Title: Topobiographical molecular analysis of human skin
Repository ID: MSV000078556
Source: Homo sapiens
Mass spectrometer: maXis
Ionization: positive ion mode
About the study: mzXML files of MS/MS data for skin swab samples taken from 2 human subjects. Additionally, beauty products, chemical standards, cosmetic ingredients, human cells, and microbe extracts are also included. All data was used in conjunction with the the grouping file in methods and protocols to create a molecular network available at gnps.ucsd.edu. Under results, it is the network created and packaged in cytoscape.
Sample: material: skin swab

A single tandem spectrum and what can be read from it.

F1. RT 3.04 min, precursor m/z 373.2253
Mz 102.0713 intensity 8, Mz 109.1028 intensity 24, Mz 113.0621 intensity 8, Mz 119.0875 intensity 15
Mz 121.1029 intensity 11, Mz 133.0870 intensity 43 annotation C6H13O3+, Mz 135.1155 intensity 17 annotation C10H15+, Mz 144.0780 intensity 12
Mz 146.0992 intensity 8, Mz 149.0668 intensity 14, Mz 155.0997 intensity 9, Mz 166.0929 intensity 12
Mz 175.1000 intensity 9, Mz 175.1477 intensity 25 annotation C13H19+ (loss of C6H14O7), Mz 177.1126 intensity 28 annotation C8H17O4+ (loss of C11H16O3), Mz 185.1143 intensity 20 annotation C10H17O3+ (loss of C9H16O4)
Mz 188.1031 intensity 8, Mz 193.1580 intensity 65 annotation C13H21O+ (loss of C6H12O6), Mz 194.9868 intensity 9, Mz 199.1292 intensity 10
Mz 200.0947 intensity 10, Mz 210.1221 intensity 14, Mz 211.1687 intensity 100 annotation C13H23O2+ (loss of C6H10O5), Mz 212.1725 intensity 20
Mz 235.0670 intensity 8, Mz 303.0174 intensity 9, Mz 303.0864 intensity 15, Mz 357.1366 intensity 12
-> C19H33O7+; most likely C19H32O7 as [M+H]+. No structure assigned.
